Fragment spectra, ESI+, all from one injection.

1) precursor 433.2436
79.053, int 51 "C6H7+"; 83.085, int 113 "C6H11+"; 97.100, int 226; 107.086, int 74 "C8H11+"; 125.096, int 346 "C8H13O+"; 153.089, int 48; 171.101, int 132 "C9H15O3+"; 189.113, int 252; 227.128, int 999 "C12H19O4+"; 228.135, int 65; 235.133, int 115 "C14H19O3+ (loss of C7H18O6)"; 245.140, int 536; 246.148, int 56; 397.222, int 280 "C21H33O7+ (loss of 2 H2O)"; 398.225, int 56; 415.232, int 738 "C21H35O8+ (loss of H2O)"; 416.233, int 160; 431.246, int 48
Assignment: Best ion formula, uncertain: C21H37O9+. Observed at 220 s.

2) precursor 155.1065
81.033, int 65 "C5H5O+ (loss of C4H10O)"; 81.071, int 55; 95.050, int 82 "C6H7O+ (loss of C3H8O)"; 95.085, int 203 "C7H11+ (loss of C2H4O2)"; 99.043, int 30; 109.101, int 999 "C8H13+ (loss of CH2O2)"; 110.104, int 94; 119.085, int 30; 137.096, int 304 "C9H13O+ (loss of H2O)"; 155.107, int 230 "C9H15O2+ precursor"
Assignment: Composition C9H15O2+; not identified further. Confidence 1.00. Observed at 228 s.

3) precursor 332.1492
83.083, int 52; 105.033, int 164 "C7H5O+"; 139.109, int 54; 146.103, int 85; 149.060, int 999 "C9H9O2+ (loss of C9H13NO3)"; 149.098, int 54; 149.131, int 54; 150.062, int 101; 167.173, int 50; 177.164, int 114; 195.143, int 56; 201.081, int 70; 215.107, int 62 "C14H15O2+ (loss of C4H7NO3)"; 250.143, int 47 "C14H20NO3+ (loss of C4H2O2)"; 277.213, int 69; 279.241, int 68; 284.180, int 50; 313.217, int 56
Assignment: Composition C18H22NO5+; not identified further. Confidence 0.99. Observed at 242 s.

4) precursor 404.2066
79.053, int 37; 83.049, int 36; 85.028, int 35; 93.069, int 151 "C7H9+"; 105.069, int 999 "C8H9+"; 106.073, int 89; 111.044, int 33; 121.065, int 564 "C8H9O+"; 122.068, int 47; 129.055, int 140 "C6H9O3+"; 147.066, int 104 "C6H11O4+"; 267.125, int 69; 387.183, int 68
Assignment: C22H30NO6+; most likely C22H26O6 as [M+NH4]+. No structure assigned. Confidence 0.94. Observed at 243 s.
Chance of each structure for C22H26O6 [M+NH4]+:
- Cc1ccc(C2OC3COC(c4ccc(C)cc4)OC3C(C(O)CO)O2)cc1, p=0.47
- Cc1ccc(C2OCC(C(O)C(O)C3COC(c4ccc(C)cc4)O3)O2)cc1, p=0.09
- Cc1ccccc1C1OC2COC(c3ccccc3C)OC2C(C(O)CO)O1, p=0.04
- Cc1ccc(C2OCC(C3OC(c4ccc(C)cc4)OC3C(O)CO)O2)cc1, p=0.03
- other, p=0.37

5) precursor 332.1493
74.977, int 32; 105.034, int 243 "C7H5O+"; 126.971, int 32; 131.041, int 44; 149.059, int 999 "C9H9O2+ (loss of C9H13NO3)"; 150.064, int 194; 153.023, int 32; 173.062, int 37; 177.092, int 47; 178.999, int 33; 180.998, int 34; 186.983, int 35; 212.112, int 37; 228.063, int 44; 273.053, int 39; 294.201, int 57; 304.185, int 32; 317.192, int 35
Assignment: Composition C18H22NO5+; not identified further. Confidence 0.98. Observed at 248 s.

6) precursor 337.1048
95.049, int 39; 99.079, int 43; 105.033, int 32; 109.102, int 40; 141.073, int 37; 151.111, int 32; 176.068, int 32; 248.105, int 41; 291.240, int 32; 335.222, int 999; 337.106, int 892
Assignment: Not annotated. Observed at 251 s.

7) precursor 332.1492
81.066, int 51; 93.066, int 46; 95.086, int 37; 98.985, int 66; 105.032, int 115 "C7H5O+"; 116.999, int 42; 129.060, int 40; 130.066, int 33; 145.099, int 45; 149.059, int 999 "C9H9O2+ (loss of C9H13NO3)"; 149.093, int 36; 150.062, int 54; 177.084, int 33; 217.119, int 89; 253.224, int 39; 281.224, int 40; 311.194, int 34; 330.202, int 114
Assignment: Composition C18H22NO5+; not identified further. Confidence 0.98. Observed at 257 s.

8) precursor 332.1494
77.039, int 50; 104.110, int 34; 105.033, int 233 "C7H5O+"; 139.117, int 60; 147.118, int 50; 149.059, int 999 "C9H9O2+ (loss of C9H13NO3)"; 150.062, int 171; 155.035, int 40 "C7H7O4+ (loss of C11H15NO)"; 157.083, int 40; 167.085, int 34; 193.163, int 38; 197.014, int 64; 198.034, int 38; 203.061, int 36; 239.058, int 39; 251.117, int 46; 257.074, int 35; 330.206, int 281
Assignment: Composition C18H22NO5+; not identified further. Confidence 0.97. Observed at 261 s.

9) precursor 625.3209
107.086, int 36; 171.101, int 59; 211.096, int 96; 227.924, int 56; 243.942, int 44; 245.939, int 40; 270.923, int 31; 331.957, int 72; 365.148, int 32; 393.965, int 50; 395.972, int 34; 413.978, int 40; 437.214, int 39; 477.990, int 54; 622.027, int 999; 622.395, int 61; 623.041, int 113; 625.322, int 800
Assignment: Unassigned. Observed at 271 s.

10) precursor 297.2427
81.069, int 366 "C6H9+"; 83.084, int 137; 95.086, int 272 "C7H11+"; 99.080, int 295 "C6H11O+ (loss of C12H22O2)"; 107.085, int 178 "C8H11+ (loss of C10H22O3)"; 109.101, int 174 "C8H13+ (loss of C10H20O3)"; 119.087, int 113; 121.102, int 261 "C9H13+ (loss of C9H20O3)"; 123.116, int 141 "C9H15+ (loss of C9H18O3)"; 125.096, int 127 "C8H13O+ (loss of C10H20O2)"; 137.132, int 151 "C10H17+ (loss of C8H16O3)"; 139.110, int 137 "C9H15O+ (loss of C9H18O2)"; 147.116, int 205 "C11H15+ (loss of C7H18O3)"; 149.131, int 167 "C11H17+ (loss of C7H16O3)"; 261.218, int 237; 277.212, int 128; 279.232, int 999 "C18H31O2+ (loss of H2O)"; 280.238, int 193
Assignment: Composition C18H33O3+; not identified further. Confidence 1.00. Observed at 274 s.

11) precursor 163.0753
77.040, int 131; 84.959, int 106; 105.034, int 999 "C7H5O+ (loss of C3H6O)"; 106.035, int 64; 110.010, int 100; 121.079, int 111; 127.094, int 95; 140.057, int 131; 145.118, int 39; 163.076, int 963 "C10H11O2+ precursor"
Assignment: C10H11O2+; most likely C10H10O2 as [M+H]+. No structure assigned. Confidence 0.99. Observed at 280 s.
Chance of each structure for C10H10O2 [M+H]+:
- Benzoylacetone, CC(=O)CC(=O)c1ccccc1, p=0.44
- [6-(2-methoxyethenyl)cyclohexa-2,4-dien-1-ylidene]methanone, COC=CC1C=CC=CC1=C=O, p=0.15
- 1-(7-methoxycyclohepta-1,3,4,6-tetraen-1-yl)ethanone, COC1=CC=C=CC=C1C(C)=O, p=0.08
- other, p=0.33

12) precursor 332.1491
105.033, int 314 "C7H5O+ benzoyl"; 106.035, int 45; 149.060, int 999 "C9H9O2+ (*CCOC(=O)c1ccccc1)"; 150.062, int 141
Assignment: Diethylene glycol dibenzoate, O=C(OCCOCCOC(=O)c1ccccc1)c1ccccc1; C18H18O5, [M+NH4]+. No standard was run. Confidence 0.97. Observed at 292 s.
Chance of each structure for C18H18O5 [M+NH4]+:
- Diethylene glycol dibenzoate, O=C(OCCOCCOC(=O)c1ccccc1)c1ccccc1, p=0.97
- other, p=0.03

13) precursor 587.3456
83.087, int 182; 95.086, int 126 "C7H11+"; 97.102, int 250 "C7H13+"; 107.086, int 253; 125.094, int 286; 153.088, int 120; 171.104, int 124 "C7H12FN4+"; 189.112, int 182; 227.128, int 999; 271.071, int 165 "C14H11N2O4+"; 397.224, int 183; 399.241, int 769; 400.238, int 204; 415.235, int 410 "C20H28FN8O+ (loss of C9H16O3)"; 416.236, int 134; 569.335, int 201 "C29H42FN8O3+ (loss of H2O)"; 570.334, int 288; 585.378, int 128
Assignment: Formula only (level 4): C29H43FN8O4, [M+H]+. Observed at 292 s.

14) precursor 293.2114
81.070, int 46 "C6H9+"; 95.050, int 121; 95.085, int 71 "C7H11+ (loss of C11H18O3)"; 99.079, int 103 "C6H11O+ (loss of C12H18O2)"; 127.111, int 56 "C8H15O+ (loss of C10H14O2)"; 131.085, int 44 "C10H11+ (loss of C8H18O3)"; 135.120, int 45; 151.112, int 999 "C10H15O+ (loss of C8H14O2)"; 152.116, int 65; 159.118, int 52; 161.096, int 54 "C11H13O+ (loss of C7H16O2)"; 163.111, int 59 "C11H15O+ (loss of C7H14O2)"; 177.127, int 62 "C12H17O+ (loss of C6H12O2)"; 223.134, int 70; 229.195, int 47 "C17H25+ (loss of CH2O2 + H2O)"; 247.205, int 62 "C17H27O+ (loss of CH2O2)"; 275.204, int 216; 293.212, int 944 "C18H29O3+ precursor"
Assignment: Composition C18H29O3+; not identified further. Confidence 1.00. Observed at 296 s.
Chance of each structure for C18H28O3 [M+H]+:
- CCCCCc1ccc(C=CCCCCCCC(=O)O)o1 (in silico), p=0.12
- other, p=0.88

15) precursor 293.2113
81.033, int 96 "C5H5O+"; 81.071, int 50; 91.055, int 67; 93.069, int 49 "C7H9+"; 95.049, int 83 "C6H7O+ (loss of C12H22O2)"; 99.080, int 130 "C6H11O+ (loss of C12H18O2)"; 141.089, int 70; 149.094, int 53; 151.112, int 999 "C10H15O+ (loss of C8H14O2)"; 152.112, int 85; 159.117, int 112 "C12H15+ (loss of C6H14O3)"; 165.127, int 50 "C11H17O+ (loss of C7H12O2)"; 177.128, int 188 "C12H17O+ (loss of C6H12O2)"; 179.105, int 69 "C11H15O2+ (loss of C7H14O)"; 223.137, int 93; 247.209, int 51; 275.202, int 129; 293.211, int 918 "C18H29O3+ precursor"
Assignment: Composition C18H29O3+; not identified further. Confidence 1.00. Observed at 296 s.
Chance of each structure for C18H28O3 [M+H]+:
- CCCCCc1ccc(C=CCCCCCCC(=O)O)o1 (in silico), p=0.12
- other, p=0.88

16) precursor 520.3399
86.096, int 191 "C5H12N+"; 95.086, int 36; 104.107, int 637 "C5H14NO+"; 124.999, int 285 "C2H6O4P+"; 166.062, int 50 "C5H13NO3P+"; 184.073, int 999 "C5H15NO4P+"; 185.075, int 68; 502.329, int 95 "C26H49NO6P+ (loss of H2O)"; 517.324, int 36; 520.340, int 808 "C26H51NO7P+ precursor"
Assignment: Level 3: LPC 18:2 | C26H50NO7P | [M+H]+. Observed at 297 s.

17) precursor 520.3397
86.096, int 218 "C5H12N+"; 104.107, int 519 "C5H14NO+"; 105.110, int 42; 124.999, int 166 "C2H6O4P+"; 184.073, int 999 "C5H15NO4P+"; 185.075, int 61; 502.330, int 105; 503.335, int 33; 517.394, int 31; 520.339, int 782 "C26H51NO7P+ precursor"
Assignment: lysophosphatidylcholine; LPC 18:2; C26H50NO7P; [M+H]+. Double-bond position and branching are not determined. Observed at 298 s.

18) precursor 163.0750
91.053, int 80; 95.048, int 41 "C6H7O+ (loss of C4H4O)"; 95.084, int 45; 105.033, int 459 "C7H5O+ (loss of C3H6O)"; 109.064, int 70 "C7H9O+ (loss of C3H2O)"; 115.953, int 35; 116.996, int 47; 119.049, int 379 "C8H7O+ (loss of C2H4O)"; 120.022, int 39; 163.076, int 999 "C10H11O2+ precursor"
Assignment: Composition C10H11O2+; not identified further. Confidence 1.00. Observed at 304 s.

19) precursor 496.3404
86.096, int 110 "C5H12N+"; 104.107, int 437 "C5H14NO+"; 105.110, int 44; 125.000, int 211 "C2H6O4P+"; 166.063, int 42 "C5H13NO3P+"; 184.073, int 999 "C5H15NO4P+"; 478.336, int 84; 496.342, int 795 "C24H51NO7P+ precursor"
Assignment: lysophosphatidylcholine; LPC 16:0; C24H50NO7P; [M+H]+. Observed at 310 s.

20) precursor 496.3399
86.097, int 134 "C5H12N+"; 104.106, int 564 "C5H14NO+"; 105.110, int 46; 124.999, int 190 "C2H6O4P+"; 184.074, int 999 "C5H15NO4P+"; 185.076, int 43; 478.326, int 70; 496.341, int 839 "C24H51NO7P+ precursor"
Assignment: lysophosphatidylcholine; LPC 16:0; C24H50NO7P; [M+H]+. Branching and the place of the chain on the backbone are not determined. Observed at 311 s.

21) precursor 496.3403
86.096, int 148 "C5H12N+"; 104.107, int 580 "C5H14NO+"; 105.110, int 32; 125.000, int 168 "C2H6O4P+"; 184.073, int 999 "C5H15NO4P+"; 185.076, int 59; 478.333, int 114; 479.331, int 33; 496.341, int 923 "C24H51NO7P+ precursor"
Assignment: [M+H]+ of LPC 16:0, C24H50NO7P (rule-based lipid annotation). Observed at 311 s.

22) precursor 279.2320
81.070, int 999 "C6H9+ (loss of C12H22O2)"; 83.084, int 199; 93.070, int 367 "C7H9+ (loss of C11H22O2)"; 95.087, int 482; 107.087, int 137; 109.100, int 211; 110.104, int 101; 123.080, int 89 "C8H11O+ (loss of C10H20O)"; 123.117, int 177 "C9H15+ (loss of C9H16O2)"; 127.078, int 77; 135.122, int 93; 167.078, int 79; 167.105, int 118; 191.141, int 79; 209.155, int 141; 245.216, int 81; 261.221, int 139 "C18H29O+ (loss of H2O)"; 279.228, int 420 "C18H31O2+ precursor"
Assignment: Composition C18H31O2+; not identified further. Confidence 1.00. Observed at 313 s.

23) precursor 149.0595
77.036, int 21; 78.039, int 29; 105.033, int 454 "C7H5O+ (loss of C2H4O)"; 105.070, int 26 "C8H9+ (loss of CO2)"; 106.035, int 23; 149.059, int 999 "C9H9O2+ precursor"
Assignment: Composition C9H9O2+; not identified further. Confidence 1.00. Observed at 321 s.
Chance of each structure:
- Cinnamic acid, O=C(O)C=Cc1ccccc1 as [M+H]+, p=0.12
- Vinyl benzoate, C=COC(=O)c1ccccc1 as [M+H]+, p=0.08
- 2-Hydroxyethyl benzoate, O=C(OCCO)c1ccccc1 as [M+H-H2O]+, p=0.05
- 2-phenyl-1,3-dioxolan-2-ol, OC1(c2ccccc2)OCCO1 as [M+H-H2O]+, p=0.03
- other, p=0.72

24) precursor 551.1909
105.033, int 231 "C7H5O+"; 149.059, int 999 "C9H9O2+"; 150.064, int 101; 193.086, int 166 "C11H13O3+"
Assignment: Composition C30H31O10+; not identified further. Likely class: Benzene and substituted derivatives. Confidence 0.99. Observed at 322 s.

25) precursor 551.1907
105.033, int 249 "C7H5O+"; 149.060, int 999 "C9H9O2+"; 150.063, int 94; 193.086, int 173 "C11H13O3+"
Assignment: Composition C30H31O10+; not identified further. Likely class: Benzene and substituted derivatives. Confidence 0.99. Observed at 322 s.

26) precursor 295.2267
79.052, int 245; 81.070, int 330 "C6H9+"; 93.070, int 518 "C7H9+"; 99.079, int 245; 105.033, int 186 "C7H5O+ (loss of C11H26O2)"; 105.071, int 174; 107.086, int 194 "C8H11+ (loss of C10H20O3)"; 121.098, int 257; 135.117, int 166 "C10H15+ (loss of C8H16O3)"; 137.092, int 230; 161.129, int 156; 179.001, int 251; 179.100, int 123; 179.142, int 999 "C12H19O+ (loss of C6H12O2)"; 197.011, int 241; 215.021, int 188; 249.221, int 152 "C17H29O+ (loss of CH2O2)"; 277.215, int 827 "C18H29O2+ (loss of H2O)"
Assignment: Composition C18H31O3+; not identified further. Confidence 1.00. Observed at 325 s.

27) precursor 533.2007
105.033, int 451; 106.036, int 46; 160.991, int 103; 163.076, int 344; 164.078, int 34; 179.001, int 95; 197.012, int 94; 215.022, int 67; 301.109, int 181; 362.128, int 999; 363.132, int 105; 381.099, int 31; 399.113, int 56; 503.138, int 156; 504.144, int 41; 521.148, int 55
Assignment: No confident match or formula. Observed at 328 s.

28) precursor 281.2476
79.053, int 289; 81.069, int 999 "C6H9+"; 83.085, int 799 "C6H11+ (loss of C12H22O2)"; 95.085, int 773 "C7H11+ (loss of C11H22O2)"; 97.099, int 977; 107.084, int 440 "C8H11+ (loss of C10H22O2)"; 109.101, int 852 "C8H13+ (loss of C10H20O2)"; 111.117, int 370 "C8H15+ (loss of C10H18O2)"; 121.101, int 701 "C9H13+ (loss of C9H20O2)"; 123.116, int 366 "C9H15+ (loss of C9H18O2)"; 133.102, int 642; 135.118, int 392; 137.096, int 526 "C9H13O+ (loss of C9H20O)"; 151.112, int 427; 163.149, int 335; 245.229, int 480; 263.237, int 782 "C18H31O+ (loss of H2O)"; 264.243, int 291
Assignment: Composition C18H33O2+; not identified further. Likely class: Fatty Acyls. Confidence 1.00. Observed at 329 s.

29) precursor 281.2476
81.069, int 999 "C6H9+"; 83.085, int 668 "C6H11+ (loss of C12H22O2)"; 93.069, int 544 "C7H9+ (loss of C11H24O2)"; 95.084, int 720; 97.101, int 845 "C7H13+ (loss of C11H20O2)"; 105.070, int 242 "C8H9+ (loss of C10H24O2)"; 107.086, int 478 "C8H11+ (loss of C10H22O2)"; 111.081, int 259 "C7H11O+ (loss of C11H22O)"; 111.118, int 734 "C8H15+ (loss of C10H18O2)"; 123.117, int 570 "C9H15+ (loss of C9H18O2)"; 133.100, int 318 "C10H13+ (loss of C8H20O2)"; 135.117, int 400 "C10H15+ (loss of C8H18O2)"; 147.117, int 364 "C11H15+ (loss of C7H18O2)"; 161.133, int 377; 179.140, int 661; 189.167, int 239; 245.223, int 753; 263.235, int 714
Assignment: Composition C18H33O2+; not identified further. Likely class: Fatty Acyls. Confidence 1.00. Observed at 330 s.

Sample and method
Organism: Homo sapiens
MS platform: maXis
Study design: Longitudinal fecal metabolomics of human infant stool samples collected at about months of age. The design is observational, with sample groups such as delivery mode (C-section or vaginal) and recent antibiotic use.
Clinical group: born by C-section
Treatment: antibiotic use within <1 month
Extract: 90% EtOH
Material: stool
Study: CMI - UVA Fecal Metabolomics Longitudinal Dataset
